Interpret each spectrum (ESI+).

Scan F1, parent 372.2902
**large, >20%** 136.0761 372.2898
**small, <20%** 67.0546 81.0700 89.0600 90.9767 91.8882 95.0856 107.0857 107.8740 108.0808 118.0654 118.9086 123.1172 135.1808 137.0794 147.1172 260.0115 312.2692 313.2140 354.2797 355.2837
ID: Tentative composition C24H38NO2+. Retention 308 s.
Peaks:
67.0546 C5H7+
81.0700 C6H9+
95.0856 C7H11+
107.0857 C8H11+
108.0808 C7H10N+
118.0654 C8H8N+
136.0761 C8H10NO+
147.1172 C11H15+
312.2692 C22H34N+ loss of C2H4O2
354.2797 C24H36NO+ loss of H2O
372.2898 C24H38NO2+ precursor

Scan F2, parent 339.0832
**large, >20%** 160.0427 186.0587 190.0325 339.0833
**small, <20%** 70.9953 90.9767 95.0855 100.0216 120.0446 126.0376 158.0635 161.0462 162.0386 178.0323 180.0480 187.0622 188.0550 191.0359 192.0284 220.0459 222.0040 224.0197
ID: Formula C15H18N2O3S2, ion [M+H]+. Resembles Pyochelin Methyl Ester (COC(=O)C1CSC(C2CSC(c3ccccc3O)=N2)N1C) but not peak for peak; possibly an isomer. Retention 310 s.
Peaks:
70.9953 C3H3S+
100.0216 C4H6NS+
120.0446 C7H6NO+
126.0376 C6H8NS+
158.0635 C7H12NOS+
160.0427 C6H10NO2S+
180.0480 C9H10NOS+
186.0587 C8H12NO2S+
190.0325 C10H8NOS+
222.0040 C10H8NOS2+
339.0833 C15H19N2O3S2+ precursor

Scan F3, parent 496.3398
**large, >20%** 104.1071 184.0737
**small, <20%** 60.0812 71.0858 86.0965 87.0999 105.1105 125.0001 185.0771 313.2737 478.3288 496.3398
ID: Fragments are those of a lysophosphatidylcholine. Mass fits LPC 16:0, C24H50NO7P, as [M+H]+. Branching and the place of the chain on the backbone are not determined. Retention 322 s.
Peaks:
60.0812 C3H10N+
86.0965 C5H12N+
104.1071 C5H14NO+
125.0001 C2H6O4P+
184.0737 C5H15NO4P+
496.3398 C24H51NO7P+ precursor

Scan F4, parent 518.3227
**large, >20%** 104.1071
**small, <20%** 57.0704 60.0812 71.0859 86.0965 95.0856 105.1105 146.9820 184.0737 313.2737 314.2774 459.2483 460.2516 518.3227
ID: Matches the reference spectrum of LPC 16:0: C24H50NO7P, ion [M+Na]+. The spectrum gives chain length, not branching or attachment site. Retention 317 s.
Peaks:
57.0704 C4H9+
60.0812 C3H10N+
71.0859 C5H11+
86.0965 C5H12N+
95.0856 C7H11+
104.1071 C5H14NO+
146.9820 C2H5NaO4P+
313.2737 C19H37O3+
459.2483 C21H41NaO7P+ loss of C3H9N
518.3227 C24H50NNaO7P+ precursor

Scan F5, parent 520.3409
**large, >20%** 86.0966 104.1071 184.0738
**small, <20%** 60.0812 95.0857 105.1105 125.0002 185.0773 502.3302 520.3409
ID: lysophosphatidylcholine; LPC 18:2; C26H50NO7P; [M+H]+. The chain is known only by its carbons and double bonds. Retention 313 s.
Peaks:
60.0812 C3H10N+
86.0966 C5H12N+
104.1071 C5H14NO+
125.0002 C2H6O4P+
184.0738 C5H15NO4P+
520.3409 C26H51NO7P+ precursor

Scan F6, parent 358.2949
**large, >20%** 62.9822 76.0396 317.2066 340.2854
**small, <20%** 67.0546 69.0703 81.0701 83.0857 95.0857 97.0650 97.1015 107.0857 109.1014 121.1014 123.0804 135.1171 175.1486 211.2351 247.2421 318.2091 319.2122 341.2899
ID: Ion formula C20H40NO4+; adduct and structure open. Likely class: Carboxylic acids and derivatives. Retention 319 s.
Peaks:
67.0546 C5H7+
69.0703 C5H9+
76.0396 C2H6NO2+
81.0701 C6H9+
83.0857 C6H11+
95.0857 C7H11+
97.0650 C6H9O+
97.1015 C7H13+
107.0857 C8H11+
109.1014 C8H13+
121.1014 C9H13+
123.0804 C8H11O+
135.1171 C10H15+
175.1486 C13H19+
247.2421 C18H31+
340.2854 C20H38NO3+ loss of H2O

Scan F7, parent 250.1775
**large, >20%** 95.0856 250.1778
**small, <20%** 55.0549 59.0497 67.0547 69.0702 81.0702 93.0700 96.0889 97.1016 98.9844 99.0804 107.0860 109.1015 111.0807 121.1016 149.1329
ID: Ion formula C13H25NNaO2+; adduct and structure open. Another ion of the same compound would help confirm this. Retention 316 s.
Peaks:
55.0549 C4H7+
59.0497 C3H7O+
67.0547 C5H7+
69.0702 C5H9+
81.0702 C6H9+
93.0700 C7H9+
95.0856 C7H11+
97.1016 C7H13+
99.0804 C6H11O+
107.0860 C8H11+
109.1015 C8H13+
111.0807 C7H11O+
121.1016 C9H13+
149.1329 C11H17+
250.1778 C13H25NNaO2+ precursor

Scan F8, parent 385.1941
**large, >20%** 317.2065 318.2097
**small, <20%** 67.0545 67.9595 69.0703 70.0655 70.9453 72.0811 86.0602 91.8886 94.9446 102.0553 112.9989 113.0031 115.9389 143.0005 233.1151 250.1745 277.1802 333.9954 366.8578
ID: No confident match or formula. Retention 321 s.

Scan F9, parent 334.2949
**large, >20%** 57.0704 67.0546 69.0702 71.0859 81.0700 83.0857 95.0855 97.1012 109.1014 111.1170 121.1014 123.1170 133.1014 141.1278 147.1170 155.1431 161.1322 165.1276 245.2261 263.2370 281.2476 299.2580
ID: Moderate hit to 9,10-Dihydroxystearic acid, C(CCCCCCC(O)C(O)CCCCCCCC)C(=O)O; C18H36O4 as [M+NH4]+. The formula is firmer than the structure. Chain isomers are possible. Retention 307 s.
Peaks:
57.0704 C4H9+
67.0546 C5H7+
69.0702 C5H9+
71.0859 C5H11+
81.0700 C6H9+
83.0857 C6H11+
95.0855 C7H11+
97.1012 C7H13+
109.1014 C8H13+
245.2261 C18H29+ loss of H11NO4
263.2370 C18H31O+ loss of H9NO3
281.2476 C18H33O2+ loss of 2 H2O + NH3
299.2580 C18H35O3+ loss of H2O + NH3

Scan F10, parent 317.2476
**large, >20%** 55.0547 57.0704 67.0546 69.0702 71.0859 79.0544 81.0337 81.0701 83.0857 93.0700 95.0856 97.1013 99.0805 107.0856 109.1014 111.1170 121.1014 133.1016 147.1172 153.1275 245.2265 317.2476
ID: Ion formula C21H33O2+; adduct and structure open. Retention 307 s.
Peaks:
55.0547 C4H7+
57.0704 C4H9+
67.0546 C5H7+
69.0702 C5H9+
71.0859 C5H11+
79.0544 C6H7+
81.0337 C5H5O+
81.0701 C6H9+
83.0857 C6H11+
93.0700 C7H9+
95.0856 C7H11+
97.1013 C7H13+
99.0805 C6H11O+
107.0856 C8H11+
109.1014 C8H13+
111.1170 C8H15+
121.1014 C9H13+
133.1016 C10H13+
147.1172 C11H15+
153.1275 C10H17O+
245.2265 C18H29+ loss of C3H4O2
317.2476 C21H33O2+ precursor

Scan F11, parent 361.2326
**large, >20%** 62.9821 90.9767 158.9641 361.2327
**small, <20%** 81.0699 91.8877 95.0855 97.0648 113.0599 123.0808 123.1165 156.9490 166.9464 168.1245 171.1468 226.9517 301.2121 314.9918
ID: Unknown. Retention 310 s.

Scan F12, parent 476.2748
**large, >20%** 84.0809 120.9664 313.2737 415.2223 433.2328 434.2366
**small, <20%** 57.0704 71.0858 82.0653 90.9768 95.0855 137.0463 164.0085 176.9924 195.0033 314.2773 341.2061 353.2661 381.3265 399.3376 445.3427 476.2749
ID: Tentative: LPE 16:0 (C21H44NO7P, [M+Na]+). Retention 314 s.
Peaks:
57.0704 C4H9+
71.0858 C5H11+
95.0855 C7H11+
164.0085 C2H8NNaO4P+
176.9924 C3H7NaO5P+
195.0033 C3H9NaO6P+
313.2737 C19H37O3+
353.2661 C19H38NaO4+
415.2223 C19H37NaO6P+ loss of C2H7NO
433.2328 C19H39NaO7P+ loss of C2H5N
476.2749 C21H44NNaO7P+ precursor
